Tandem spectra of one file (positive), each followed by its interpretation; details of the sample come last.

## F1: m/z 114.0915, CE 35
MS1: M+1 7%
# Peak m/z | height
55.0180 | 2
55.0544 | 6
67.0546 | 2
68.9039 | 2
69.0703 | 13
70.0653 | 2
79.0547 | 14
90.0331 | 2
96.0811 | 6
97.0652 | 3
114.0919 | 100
Ion formula C6H12NO+; adduct and structure open. Confidence 1.00. Eluted at 3.9 min.
Peaks: 114.0919: precursor; 97.0652: C6H9O+ (NH3 lost); 96.0811: C6H10N+ (H2O lost); 79.0547: C6H7+ (H2O + NH3 lost); 70.0653: C4H8N+ (C2H4O lost); 69.0703: C5H9+ (CH3NO lost); 67.0546: C5H7+ (CH5NO lost); 55.0544: C4H7+ (C2H5NO lost); 55.0180: C3H3O+ (C3H9N lost)

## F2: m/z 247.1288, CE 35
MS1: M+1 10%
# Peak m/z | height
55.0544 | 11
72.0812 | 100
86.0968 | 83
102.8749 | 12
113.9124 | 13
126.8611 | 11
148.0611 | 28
Ion formula C10H19N2O5+; adduct and structure open. Class: Carboxylic acids and derivatives. Confidence 1.00. Eluted at 4.0 min.
Peaks: 148.0611: C5H10NO4+ (C5H9NO lost); 86.0968: C5H12N+; 72.0812: C4H10N+; 55.0544: C4H7+

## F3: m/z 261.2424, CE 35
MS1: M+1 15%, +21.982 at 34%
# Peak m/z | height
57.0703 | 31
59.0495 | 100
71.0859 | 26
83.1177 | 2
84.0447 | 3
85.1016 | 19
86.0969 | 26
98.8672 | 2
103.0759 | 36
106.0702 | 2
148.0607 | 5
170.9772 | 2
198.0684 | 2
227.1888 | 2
Formula C15H32O3 ([M+H]+), rings plus double bonds: 0. No structure assigned. Eluted at 4.0 min.
Peaks: 103.0759: C5H11O2+; 85.1016: C6H13+; 71.0859: C5H11+; 59.0495: C3H7O+; 57.0703: C4H9+

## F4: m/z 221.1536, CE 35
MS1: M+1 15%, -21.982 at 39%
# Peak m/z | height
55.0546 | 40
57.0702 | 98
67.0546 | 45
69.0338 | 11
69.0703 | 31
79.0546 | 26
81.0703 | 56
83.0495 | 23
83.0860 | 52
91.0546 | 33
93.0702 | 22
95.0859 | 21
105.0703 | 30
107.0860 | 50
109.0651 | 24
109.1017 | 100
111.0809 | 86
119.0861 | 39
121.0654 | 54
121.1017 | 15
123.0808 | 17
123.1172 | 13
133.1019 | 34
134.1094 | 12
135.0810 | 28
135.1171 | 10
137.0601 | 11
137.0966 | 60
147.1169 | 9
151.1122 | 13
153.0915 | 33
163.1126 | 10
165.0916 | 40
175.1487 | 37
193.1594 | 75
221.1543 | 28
Ion formula C14H21O2+; adduct and structure open. Confidence 1.00. Eluted at 4.0 min.
Peaks: 221.1543: precursor; 193.1594: C13H21O+ (CO lost); 175.1487: C13H19+ (CH2O2 lost); 165.0916: C10H13O2+ (C4H8 lost); 163.1126: C11H15O+ (C3H6O lost); 153.0915: C9H13O2+ (C5H8 lost); 151.1122: C10H15O+ (C4H6O lost); 147.1169: C11H15+ (C3H6O2 lost); 137.0966: C9H13O+ (C5H8O lost); 137.0601: C8H9O2+ (C6H12 lost); 135.1171: C10H15+ (C4H6O2 lost); 135.0810: C9H11O+ (C5H10O lost); 134.1094: C10H14+•; 133.1019: C10H13+ (C4H8O2 lost); 123.1172: C9H15+ (C5H6O2 lost); 123.0808: C8H11O+ (C6H10O lost); 121.1017: C9H13+; 121.0654: C8H9O+; 119.0861: C9H11+; 111.0809: C7H11O+; 109.1017: C8H13+; 109.0651: C7H9O+; 107.0860: C8H11+; 105.0703: C8H9+; 95.0859: C7H11+; 93.0702: C7H9+; 91.0546: C7H7+; 83.0860: C6H11+; 83.0495: C5H7O+; 81.0703: C6H9+; 79.0546: C6H7+; 69.0703: C5H9+; 69.0338: C4H5O+; 67.0546: C5H7+; 57.0702: C4H9+; 55.0546: C4H7+

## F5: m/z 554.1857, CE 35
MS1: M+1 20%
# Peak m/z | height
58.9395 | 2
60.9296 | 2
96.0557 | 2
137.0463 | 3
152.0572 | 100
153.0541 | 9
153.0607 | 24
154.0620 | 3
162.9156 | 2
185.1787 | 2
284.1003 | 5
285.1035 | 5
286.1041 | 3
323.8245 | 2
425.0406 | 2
Not annotated. Eluted at 4.0 min.

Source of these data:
Sample origin: Vibrio cholerae
Acquired on: Thermo Fusion Orbitrap
Study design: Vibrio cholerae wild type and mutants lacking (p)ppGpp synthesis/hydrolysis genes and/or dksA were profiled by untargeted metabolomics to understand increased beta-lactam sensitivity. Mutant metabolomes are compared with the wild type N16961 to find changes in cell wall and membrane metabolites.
Method: rp pos
Material: bacterial cells
Strain: N16961 background
Run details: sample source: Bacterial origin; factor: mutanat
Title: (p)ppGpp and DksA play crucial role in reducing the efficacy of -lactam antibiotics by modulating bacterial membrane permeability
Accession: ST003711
